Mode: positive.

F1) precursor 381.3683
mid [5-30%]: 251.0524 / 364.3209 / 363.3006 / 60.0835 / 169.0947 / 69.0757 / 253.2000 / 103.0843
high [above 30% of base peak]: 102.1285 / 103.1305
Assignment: Unassigned. RT = 4.9 min

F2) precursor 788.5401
low [below 5%]: 339.2897 [C21H39O3+] / 335.2581 [C21H35O3+]
mid [5-30%]: 753.5135 / 599.4981 [C39H67O4+] / 603.5372 [C39H71O4+]
high [above 30% of base peak]: 788.5402 [C42H79NO10P+ precursor] / 363.2899 [C23H39O3+] / 311.2584 [C19H35O3+] / 771.5162 [C42H76O10P+] / 337.2735 [C21H37O3+]
Assignment: Likely formula C42H75O10P ([M+NH4]+, ion C42H79NO10P+). RT = 4.9 min

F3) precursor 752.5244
low [below 5%]: 567.5266
mid [5-30%]: 325.2730 [C20H37O3+]
high [above 30% of base peak]: 611.5040 [C40H67O4+] / 184.0726 [C5H15NO4P+]
Assignment: The ion is C42H75NO8P+. Class: Glycerophospholipids. RT = 6.1 min

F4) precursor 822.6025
low [below 5%]: 734.5755 / 637.5388 / 681.5444
mid [5-30%]: 184.0729 [C5H15NO4P+] / 735.5694 [C44H80O6P+]
high [above 30% of base peak]: 822.5999 [C47H85NO8P+ precursor]
Assignment: The ion is C47H85NO8P+. Class: Glycerophospholipids. RT = 6.4 min

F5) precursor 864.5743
low [below 5%]: 829.5002
mid [5-30%]: 829.5379 [C48H78O9P+] / 806.5580 / 675.5237
high [above 30% of base peak]: 389.3036 [C25H41O3+] / 864.5732 [C48H83NO10P+ precursor] / 361.2728 [C23H37O3+] / 847.5405 / 387.2874 [C25H39O3+] / 363.2891 [C23H39O3+]
Assignment: Tentative composition C48H83NO10P+. RT = 5.2 min

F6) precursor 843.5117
low [below 5%]: 783.4458 / 671.5012 / 825.5311 / 269.2270 [C20H29+] / 807.4937 / 507.2388
mid [5-30%]: 825.4976
high [above 30% of base peak]: 843.5117 [C48H76O10P+ precursor] / 361.2734 [C23H37O3+] / 385.2737 [C25H37O3+]
Assignment: Tentative composition C48H76O10P+. RT = 4.7 min

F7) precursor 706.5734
low [below 5%]: 563.4985 [C36H67O4+] / 185.0752
mid [5-30%]: 184.0722 [C5H15NO4P+] / 564.5043
high [above 30% of base peak]: 706.5648 [C39H81NO7P+ precursor] / 565.5080
Assignment: [M+H]+ of PC O-31:0, C39H80NO7P (rule-based lipid annotation). RT = 6.4 min

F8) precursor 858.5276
low [below 5%]: 505.4610 [C33H61O3+]
mid [5-30%]: 823.4925 [C48H72O9P+] / 184.0717 [C5H15NO4P+] / 840.6033 / 673.5184 / 805.4797 [C48H70O8P+] / 669.4684
high [above 30% of base peak]: 385.2733 [C25H37O3+] / 359.2563 [C23H35O3+] / 841.4954 [C48H74O10P+]
Assignment: Tentative composition C48H77NO10P+. RT = 4.3 min

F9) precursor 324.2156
mid [5-30%]: 307.1846 / 223.1078 / 289.1653 / 240.1360 [C13H20O4+•] / 307.2401 / 289.2127
high [above 30% of base peak]: 324.2136 [C18H30NO4+ precursor] / 149.0232 [C8H5O3+] / 279.1602 [C16H23O4+] / 205.0861
Assignment: The ion is C18H30NO4+. Class: Benzene and substituted derivatives. RT = 4.3 min

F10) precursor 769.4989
low [below 5%]: 339.2885 [C21H39O3+] / 311.2556 / 361.2734 [C23H37O3+] / 413.2074 / 711.5358 / 433.2305 / 752.5419
mid [5-30%]: 459.2444 [C21H41NaO7P+] / 431.2116
high [above 30% of base peak]: 769.4994 [C40H75NaO10P+ precursor]
Assignment: Likely formula C40H75O10P ([M+Na]+, ion C40H75NaO10P+). Class: Glycerophospholipids. RT = 5.1 min

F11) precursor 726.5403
low [below 5%]: 667.4408 / 709.4953 / 543.4334 / 543.4624 / 585.4811
mid [5-30%]: 184.0720 [C5H15NO4P+]
high [above 30% of base peak]: 726.5403 [C41H77NO7P+ precursor] / 537.4880 [C34H65O4+]
Assignment: Level 4: C41H77NO7P+. RT = 5.5 min

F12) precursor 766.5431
low [below 5%]: 764.1254 / 581.5408 / 480.3438 / 125.0003
mid [5-30%]: 339.2902 [C21H39O3+] / 526.3289 [C28H49NO6P+] / 626.5286 [C37H73NO4P+]
high [above 30% of base peak]: 625.5178 [C41H69O4+] / 184.0730 [C5H15NO4P+]
Assignment: The ion is C43H77NO8P+. Class: Glycerophospholipids. RT = 6.4 min

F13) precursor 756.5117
low [below 5%]: 516.2694 [C25H43NO8P+] / 597.4830 / 364.2573 / 184.0741 / 414.2718 / 573.5309
mid [5-30%]: 738.5077 [C41H73NO8P+] / 375.2514 [C23H35O4+] / 615.4976 [C39H67O5+]
high [above 30% of base peak]: 756.5177 [C41H75NO9P+ precursor]
Assignment: The ion is C41H75NO9P+. RT = 4.6 min

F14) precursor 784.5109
mid [5-30%]: 313.2737 [C19H37O3+]
high [above 30% of base peak]: 599.5032 [C39H67O4+] / 784.5141 [C42H75NO10P+ precursor]
Assignment: The ion is C42H75NO10P+. Class: Glycerophospholipids. RT = 5.4 min

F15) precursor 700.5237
low [below 5%]: 388.2613 [C20H39NO4P+] / 339.2907 / 434.2660 [C21H41NO6P+]
mid [5-30%]: 390.2766 [C20H41NO4P+] / 559.5058 [C37H67O3+] / 337.2735 [C21H37O3+] / 364.2612 / 313.2735 [C19H37O3+]
high [above 30% of base peak]: 700.5267 [C39H75NO7P+ precursor] / 311.2581 [C19H35O3+]
Assignment: Likely formula C39H74NO7P ([M+H]+, ion C39H75NO7P+). Class: Glycerophospholipids. RT = 6.6 min

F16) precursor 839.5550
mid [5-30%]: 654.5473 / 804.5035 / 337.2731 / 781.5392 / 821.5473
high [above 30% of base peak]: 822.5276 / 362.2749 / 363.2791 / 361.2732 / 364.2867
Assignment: Unknown. RT = 4.8 min

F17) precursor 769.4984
low [below 5%]: 269.2253 [C20H29+] / 310.2663 / 313.2584 / 586.4793
mid [5-30%]: 751.4843 [C42H72O9P+] / 597.4734 [C35H65O7+]
high [above 30% of base peak]: 311.2573 [C19H35O3+] / 769.5009 [C42H74O10P+ precursor] / 361.2736 [C23H37O3+]
Assignment: Likely formula C42H73O10P ([M+H]+, ion C42H74O10P+). Class: Glycerophospholipids. RT = 4.6 min

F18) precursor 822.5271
low [below 5%]: 681.4645 / 184.0713 / 681.5385
mid [5-30%]: 740.5200 [C41H75NO8P+] / 623.5055 / 764.5577
high [above 30% of base peak]: 822.5281 [C45H77NO10P+ precursor] / 637.5175
Assignment: Level 3: PS 39:6 | C45H76NO10P | [M+H]+. Only the total of carbons and double bonds is known. RT = 5.7 min

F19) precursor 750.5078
low [below 5%]: 551.5098 / 184.0706
mid [5-30%]: 565.5182 [C36H69O4+] / 577.5159 [C37H69O4+]
high [above 30% of base peak]: 578.5190 / 750.5134 [C42H73NO8P+ precursor] / 609.4861 [C40H65O4+]
Assignment: PE 37:6, C42H72NO8P, [M+H]+; phosphatidylethanolamine by its class-specific fragments. Only the total of carbons and double bonds is known. RT = 5.9 min

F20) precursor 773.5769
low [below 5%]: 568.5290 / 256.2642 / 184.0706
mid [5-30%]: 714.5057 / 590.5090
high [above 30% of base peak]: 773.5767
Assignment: Not annotated. RT = 4.6 min

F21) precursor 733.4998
mid [5-30%]: 547.4713 [C35H63O4+] / 184.0726 [C9H12O4+•] / 297.2380 / 592.5200 / 715.5186 / 715.4880 [C39H72O9P+] / 697.4639
high [above 30% of base peak]: 311.2576 [C19H35O3+] / 325.2757 / 548.4762 [C35H64O4+•]
Assignment: Likely formula C39H73O10P ([M+H]+, ion C39H74O10P+). Class: Glycerophospholipids. RT = 4.8 min

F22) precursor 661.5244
low [below 5%]: 301.1501 [C10H26N2O6P+] / 59.0631 / 185.0698 [C11H9N2O+] / 324.3189 / 601.4225 / 301.1363 / 517.4620 / 489.3659
high [above 30% of base peak]: 661.5211 [C36H74N2O6P+ precursor] / 184.0726 [C5H15NO4P+]
Assignment: sphingomyelin; SM 31:1;O2; C36H73N2O6P; [M+H]+. RT = 4.7 min

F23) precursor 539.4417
low [below 5%]: 235.0961 / 217.0819
mid [5-30%]: 191.1024 [C7H15N2O4+] / 252.1228 [C13H18NO4+] / 149.0949 [C10H13O+] / 208.1286 / 206.1136 / 234.1100
high [above 30% of base peak]: 522.4156 [C31H56NO5+] / 539.4423 [C31H59N2O5+ precursor]
Assignment: Tentative composition C31H59N2O5+. RT = 4.9 min

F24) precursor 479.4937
low [below 5%]: 406.4135 / 89.1151 / 340.3565 [C22H46NO+] / 84.0805 [C5H10N+] / 123.1172 [C9H15+] / 58.0669 / 59.0618
mid [5-30%]: 88.1129 [C5H14N+] / 462.4706
high [above 30% of base peak]: 479.4928 [C31H63N2O+ precursor]
Assignment: Likely formula C31H62N2O ([M+H]+, ion C31H63N2O+). Class: Fatty Acyls. RT = 4.6 min.
Ranked candidates for C31H62N2O [M+H]+: CCCCCCCCCCCCCCCCCCCCCC(=O)NC1CC(C)(C)NC(C)(C)C1 (in silico): 0.22 | other: 0.78

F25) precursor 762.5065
low [below 5%]: 703.5741
mid [5-30%]: 184.0727 [C5H15NO4P+] / 577.5158 [C37H69O4+]
high [above 30% of base peak]: 621.4877 [C41H65O4+] / 762.5099 [C43H73NO8P+ precursor] / 704.5792
Assignment: The ion is C43H73NO8P+. Class: Glycerophospholipids. RT = 5.7 min

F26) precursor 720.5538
low [below 5%]: 718.2558 / 124.9998 [C2H6O4P+] / 496.3365 [C24H51NO7P+] / 86.0976 / 184.9618 / 482.3245 / 185.0738 / 537.4888
high [above 30% of base peak]: 720.5521 [C39H79NO8P+ precursor] / 184.0726 [C5H15NO4P+]
Assignment: phosphatidylcholine; PC 31:0; C39H78NO8P; [M+H]+. Sum composition; the individual chains are not resolved. RT = 6.1 min

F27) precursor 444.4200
mid [5-30%]: 135.1168 [C10H15+] / 427.3925 [C30H51O+] / 149.1318 [C11H17+] / 121.1016 [C9H13+] / 189.1625 [C14H21+] / 95.0862 [C7H11+] / 81.0715
high [above 30% of base peak]: 444.4175 [C30H54NO+ precursor] / 409.3841 [C30H49+] / 191.1790 [C14H23+]
Assignment: Likely formula C30H50O ([M+NH4]+, ion C30H54NO+). RT = 6.7 min

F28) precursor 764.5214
low [below 5%]: 624.5120
mid [5-30%]: 579.5337 [C37H71O4+]
high [above 30% of base peak]: 623.5035 [C41H67O4+] / 764.5229 [C43H75NO8P+ precursor]
Assignment: [M+H]+ of PE 38:6, C43H74NO8P (rule-based lipid annotation). Sum composition; the individual chains are not resolved. RT = 6.2 min

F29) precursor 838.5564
low [below 5%]: 653.5527 [C43H73O4+]
mid [5-30%]: 361.2730 [C23H37O3+] / 561.4855 [C36H65O4+] / 803.5217 [C46H76O9P+] / 780.5497 [C44H79NO8P+]
high [above 30% of base peak]: 838.5556 [C46H81NO10P+ precursor] / 337.2733 [C21H37O3+] / 387.2885 [C25H39O3+] / 821.5291 [C46H78O10P+] / 363.2875 [C23H39O3+]
Assignment: The ion is C46H81NO10P+. Class: Glycerophospholipids. RT = 5.0 min

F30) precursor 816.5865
low [below 5%]: 630.5511 / 756.5562 / 629.5550 / 758.5539 / 550.3364
mid [5-30%]: 631.5552 / 675.5339 / 184.0725 [C5H15NO4P+]
high [above 30% of base peak]: 816.5822 [C48H83NO7P+ precursor]
Assignment: Level 3: PC O-40:8 | C48H82NO7P | [M+H]+. Only the total of carbons and double bonds is known. RT = 6.4 min

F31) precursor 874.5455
low [below 5%]: 385.2736
mid [5-30%]: 857.5188 [C45H78O13P+] / 375.2892 [C24H39O3+] / 311.2568 [C19H35O3+]
high [above 30% of base peak]: 597.4855
Assignment: Level 3: PI 36:5 | C45H77O13P | [M+NH4]+. RT = 4.8 min

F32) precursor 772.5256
low [below 5%]: 720.5561 / 361.2743 [C23H37O3+] / 508.2829 [C27H43NO6P+] / 412.2597 [C22H39NO4P+] / 754.5221
mid [5-30%]: 385.2744 [C25H37O3+] / 388.2604 / 631.5056 / 184.0731 [C5H15NO4P+]
high [above 30% of base peak]: 772.5367
Assignment: The ion is C45H75NO7P+. Class: Glycerophospholipids. RT = 6.2 min

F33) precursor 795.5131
mid [5-30%]: 311.2577 [C19H35O3+] / 387.2877 [C25H39O3+] / 339.2886 [C21H39O3+] / 337.2732 [C21H37O3+] / 737.4998 / 361.2718 [C23H37O3+] / 777.5065 [C44H74O9P+] / 359.2565 [C23H35O3+]
high [above 30% of base peak]: 795.5171 [C44H76O10P+ precursor] / 517.4734
Assignment: Likely formula C44H75O10P ([M+H]+, ion C44H76O10P+). Class: Glycerophospholipids. RT = 4.9 min

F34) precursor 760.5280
mid [5-30%]: 619.5076 [C42H67O3+] / 575.5025 [C37H67O4+] / 185.0748 / 186.0771 / 508.2837 [C27H43NO6P+]
high [above 30% of base peak]: 184.0722 [C5H15NO4P+] / 385.2714 / 376.2595 [C19H39NO4P+]
Assignment: The ion is C44H75NO7P+. RT = 6.3 min

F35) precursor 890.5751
low [below 5%]: 832.5811
mid [5-30%]: 890.5780 [C46H85NO13P+ precursor] / 873.5512 [C46H82O13P+] / 327.2879 [C20H39O3+]
high [above 30% of base peak]: 613.5197 [C40H69O4+]
Assignment: Likely formula C46H81O13P ([M+NH4]+, ion C46H85NO13P+). Class: Glycerophospholipids. RT = 5.7 min

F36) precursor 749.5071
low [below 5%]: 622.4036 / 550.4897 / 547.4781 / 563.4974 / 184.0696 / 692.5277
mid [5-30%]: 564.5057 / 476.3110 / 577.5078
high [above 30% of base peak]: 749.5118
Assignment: No confident match or formula. RT = 5.4 min

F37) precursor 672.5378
mid [5-30%]: 236.2363 [C16H30N+] / 474.4742 / 510.4792 / 399.2477 / 399.2327 / 637.4670
high [above 30% of base peak]: 654.5330 [C38H72NO7+] / 672.5444 [C38H74NO8+ precursor] / 492.4774 [C32H62NO2+] / 264.2676 [C18H34N+]
Assignment: [M+H]+ of HexCer 32:1;O2, C38H73NO8 (rule-based lipid annotation). RT = 5.5 min

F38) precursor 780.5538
low [below 5%]: 640.5369
mid [5-30%]: 184.0721 [C5H15NO4P+]
high [above 30% of base peak]: 639.5327 [C42H71O4+]
Assignment: The ion is C44H79NO8P+. Class: Glycerophospholipids. RT = 6.6 min

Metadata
Species: Mus musculus
Treatment: adipocyte conditioned medium, BSA
Genotype: RAGE knockout
Method: QTOF positive mode
Material: macrophages
Project: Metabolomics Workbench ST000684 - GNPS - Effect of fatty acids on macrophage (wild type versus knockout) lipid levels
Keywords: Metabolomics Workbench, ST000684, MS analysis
